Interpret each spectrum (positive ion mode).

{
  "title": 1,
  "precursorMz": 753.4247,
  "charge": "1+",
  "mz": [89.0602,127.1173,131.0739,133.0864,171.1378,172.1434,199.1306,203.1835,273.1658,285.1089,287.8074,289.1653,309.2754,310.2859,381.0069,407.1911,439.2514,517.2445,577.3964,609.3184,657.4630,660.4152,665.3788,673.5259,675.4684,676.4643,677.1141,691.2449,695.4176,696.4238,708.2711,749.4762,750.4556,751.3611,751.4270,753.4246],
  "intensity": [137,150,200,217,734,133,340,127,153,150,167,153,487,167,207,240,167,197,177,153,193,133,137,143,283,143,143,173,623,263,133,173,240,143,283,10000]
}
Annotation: Ion C34H66NaO16+, likely [M+Na]+ of C34H66O16; structure open. Another ion of the same compound would help confirm this. (p = 0.92). Observed at 304 s.
Assigned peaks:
- 753.4246 precursor
- 577.3964 C30H57O10+ (loss of C4H9NaO6)
- 517.2445 C21H41O14+
- 439.2514 C20H39O10+
- 407.1911 C18H31O10+
- 309.2754 C18H38NaO2+
- 289.1653 C14H25O6+
- 273.1658 C12H26NaO5+
- 199.1306 C9H20NaO3+
- 171.1378 C10H19O2+
- 89.0602 C4H9O2+

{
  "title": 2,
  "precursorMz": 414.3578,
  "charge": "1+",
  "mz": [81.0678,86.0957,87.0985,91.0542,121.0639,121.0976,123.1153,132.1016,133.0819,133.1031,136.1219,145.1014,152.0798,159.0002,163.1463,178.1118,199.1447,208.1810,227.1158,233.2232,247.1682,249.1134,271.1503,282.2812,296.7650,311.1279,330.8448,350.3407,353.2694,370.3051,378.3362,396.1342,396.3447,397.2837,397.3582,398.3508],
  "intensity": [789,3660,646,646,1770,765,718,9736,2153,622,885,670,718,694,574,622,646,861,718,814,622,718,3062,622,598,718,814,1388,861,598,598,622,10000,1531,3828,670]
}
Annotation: Ion formula C24H48NO4+; adduct and structure open. (p = 1.00). Observed at 392 s.
Assigned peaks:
- 396.3447 C24H46NO3+ (loss of H2O)
- 378.3362 C24H44NO2+ (loss of 2 H2O)
- 350.3407 C23H44NO+ (loss of CH2O2 + H2O)
- 145.1014 C11H13+
- 132.1016 C6H14NO2+
- 121.0639 C8H9O+
- 91.0542 C7H7+
- 86.0957 C5H12N+

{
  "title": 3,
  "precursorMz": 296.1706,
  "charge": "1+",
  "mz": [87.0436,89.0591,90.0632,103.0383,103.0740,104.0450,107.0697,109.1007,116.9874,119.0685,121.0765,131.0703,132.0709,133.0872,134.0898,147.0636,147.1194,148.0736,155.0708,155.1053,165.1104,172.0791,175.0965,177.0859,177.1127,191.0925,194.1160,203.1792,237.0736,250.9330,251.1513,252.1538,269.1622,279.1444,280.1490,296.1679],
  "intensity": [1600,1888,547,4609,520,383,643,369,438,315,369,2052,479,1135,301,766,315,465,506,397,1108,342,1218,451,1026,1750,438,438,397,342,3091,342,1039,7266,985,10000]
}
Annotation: Ion formula C12H26NO7+; adduct and structure open. (p = 0.98). Observed at 144 s.
Assigned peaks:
- 296.1679 precursor
- 279.1444 C12H23O7+ (loss of NH3)
- 194.1160 C11H16NO2+ (loss of CH10O5)
- 191.0925 C11H13NO2+•
- 175.0965 C8H15O4+ (loss of C4H11NO3)
- 155.1053 C9H15O2+ (loss of C3H11NO5)
- 155.0708 C8H11O3+ (loss of C4H15NO4)
- 131.0703 C6H11O3+ (loss of C6H15NO4)
- 109.1007 C8H13+ (loss of C4H13NO7)
- 107.0697 C4H11O3+ (loss of C8H15NO4)
- 103.0383 C4H7O3+ (loss of C8H19NO4)
- 89.0591 C4H9O2+
- 87.0436 C4H7O2+

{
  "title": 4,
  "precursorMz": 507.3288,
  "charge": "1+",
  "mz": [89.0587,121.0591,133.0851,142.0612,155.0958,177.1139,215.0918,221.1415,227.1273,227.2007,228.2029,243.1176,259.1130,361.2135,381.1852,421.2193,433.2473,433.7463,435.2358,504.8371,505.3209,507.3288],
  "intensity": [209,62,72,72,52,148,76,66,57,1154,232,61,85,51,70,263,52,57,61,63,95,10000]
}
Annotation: Ion C27H48NaO7+, likely [M+Na]+ of C27H48O7; structure open. Likely class: Benzene and substituted derivatives. (p = 0.93). Observed at 384 s.
Assigned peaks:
- 507.3288 precursor
- 435.2358 C22H36NaO7+ (loss of C5H12)
- 421.2193 C21H34NaO7+ (loss of C6H14)
- 381.1852 C18H30NaO7+ (loss of C9H18)
- 259.1130 C10H20NaO6+
- 227.2007 C14H27O2+
- 227.1273 C12H19O4+
- 215.0918 C10H15O5+
Ranked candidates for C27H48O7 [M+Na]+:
- CCCCCCC(C)(C)c1ccc(OCCOCCOCCOCCOCCOCCO)cc1, p=0.49
- CCC(C)CCC(CC)c1ccc(OCCOCCOCCOCCOCCOCCO)cc1, p=0.04
- CCC(C)(C)CC(C)(C)c1ccc(OCCOCCOCCOCCOCCOCCO)cc1 (in silico), p=0.03
- none of these, p=0.44

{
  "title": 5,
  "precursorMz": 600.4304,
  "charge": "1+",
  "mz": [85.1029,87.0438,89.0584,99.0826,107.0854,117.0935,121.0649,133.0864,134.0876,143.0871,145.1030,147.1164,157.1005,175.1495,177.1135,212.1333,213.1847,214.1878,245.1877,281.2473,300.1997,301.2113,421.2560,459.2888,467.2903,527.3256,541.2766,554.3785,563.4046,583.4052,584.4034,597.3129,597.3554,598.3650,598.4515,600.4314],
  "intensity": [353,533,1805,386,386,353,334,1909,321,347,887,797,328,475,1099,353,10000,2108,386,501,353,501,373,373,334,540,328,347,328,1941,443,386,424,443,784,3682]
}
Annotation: Ion C29H62NO11+, likely [M+NH4]+ of C29H58O11; structure open. (p = 0.92). Observed at 356 s.
Assigned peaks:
- 600.4314 precursor
- 583.4052 C29H59O11+ (loss of NH3)
- 281.2473 C18H33O2+
- 213.1847 C13H25O2+
- 147.1164 C11H15+
- 87.0438 C4H7O2+
Ranked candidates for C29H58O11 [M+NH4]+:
- CCCCCCCCCCC(=O)OCCOCCOCCOCCOCCOCCOCCOCCOCCO (in silico), p=0.19
- none of these, p=0.81

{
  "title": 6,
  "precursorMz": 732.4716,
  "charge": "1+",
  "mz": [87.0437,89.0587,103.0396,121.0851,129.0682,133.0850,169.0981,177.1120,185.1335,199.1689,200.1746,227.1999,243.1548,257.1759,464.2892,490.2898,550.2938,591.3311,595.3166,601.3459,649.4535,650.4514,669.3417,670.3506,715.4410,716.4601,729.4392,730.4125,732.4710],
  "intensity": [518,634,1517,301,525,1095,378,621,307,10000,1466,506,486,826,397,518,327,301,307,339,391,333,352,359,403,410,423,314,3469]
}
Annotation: Ion C34H70NO15+, likely [M+NH4]+ of C34H66O15; structure open. (p = 0.93). Observed at 340 s.
Assigned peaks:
- 732.4710 precursor
- 227.1999 C14H27O2+
- 199.1689 C12H23O2+
- 103.0396 C4H7O3+
- 89.0587 C4H9O2+
- 87.0437 C4H7O2+
Ranked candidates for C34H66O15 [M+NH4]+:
- CCCCCCCCCC(=O)OCCOCCOCCOCCOCCOCCOCCOCCOCCOCCOCCOCC(=O)O, p=0.52
- CCCCCCCCCC(=O)OCCOC(=O)COCCOCCOCCOCCOCCOCCOCCOCCOCCOCCO (in silico), p=0.04
- none of these, p=0.44

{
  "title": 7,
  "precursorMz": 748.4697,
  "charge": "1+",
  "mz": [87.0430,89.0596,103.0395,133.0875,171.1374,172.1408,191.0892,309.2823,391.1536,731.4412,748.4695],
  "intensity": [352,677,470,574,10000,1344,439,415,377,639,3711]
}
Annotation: Ion C34H70NO16+, likely [M+NH4]+ of C34H66O16; structure open. Likely class: Carboxylic acids and derivatives. (p = 0.94). Observed at 303 s.
Assigned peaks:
- 748.4695 precursor
- 731.4412 C34H67O16+ (loss of NH3)
- 171.1374 C10H19O2+
- 103.0395 C4H7O3+
- 89.0596 C4H9O2+
Ranked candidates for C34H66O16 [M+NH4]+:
- CCCCCCCC(=O)OCCOCCOCCOCCOCCOCCOCCOCCOCCOCCOCCOCCOCC(=O)O, p=0.46
- none of these, p=0.54

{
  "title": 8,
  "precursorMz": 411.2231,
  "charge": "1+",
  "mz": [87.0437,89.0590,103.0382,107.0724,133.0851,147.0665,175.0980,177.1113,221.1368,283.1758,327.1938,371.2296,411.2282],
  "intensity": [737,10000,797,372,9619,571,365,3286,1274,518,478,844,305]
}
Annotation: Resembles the [M+H]+ spectrum of Nonaethylene glycol (OCCOCCOCCOCCOCCOCCOCCOCCOCCO, m/z 415.2538); the precursor differs by -H4. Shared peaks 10, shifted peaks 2. That gives C18H34O10 ([M+H]+). Likely change: four fewer hydrogens (two more double bonds or rings). The link is tentative. Observed at 154 s.
Assigned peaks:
- 283.1758 C12H27O7+ (loss of C6H8O3)
- 221.1368 C10H21O5+ (loss of C8H14O5)
- 103.0382 C4H7O3+
- 89.0590 C4H9O2+
- 87.0437 C4H7O2+

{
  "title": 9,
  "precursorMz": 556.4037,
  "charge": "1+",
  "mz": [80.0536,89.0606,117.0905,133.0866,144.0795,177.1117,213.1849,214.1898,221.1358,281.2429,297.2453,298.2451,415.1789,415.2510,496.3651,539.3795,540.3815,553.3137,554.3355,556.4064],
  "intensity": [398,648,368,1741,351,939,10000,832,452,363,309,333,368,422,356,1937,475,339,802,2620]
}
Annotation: Ion C27H58NO10+, likely [M+NH4]+ of C27H54O10; structure open. (p = 0.94). Observed at 356 s.
Assigned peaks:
- 556.4064 precursor
- 539.3795 C27H55O10+ (loss of NH3)
- 415.2510 C18H39O10+ (loss of C9H19N)
- 213.1849 C13H25O2+
Ranked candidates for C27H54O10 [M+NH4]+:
- CCCCCCCCCCC(=O)OCCOCCOCCOCCOCCOCCOCCOCCO (in silico), p=0.18
- none of these, p=0.82

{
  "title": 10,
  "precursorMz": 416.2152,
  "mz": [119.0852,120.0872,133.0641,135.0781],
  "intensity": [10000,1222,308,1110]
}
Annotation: Unknown. Observed at 310 s.

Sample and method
Source: Homo sapiens
Mass spectrometer: maXis
Study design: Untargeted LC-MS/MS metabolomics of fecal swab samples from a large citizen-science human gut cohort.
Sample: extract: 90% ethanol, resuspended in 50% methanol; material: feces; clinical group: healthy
Project: AmericanGut3K dataset
Tags: Fecal
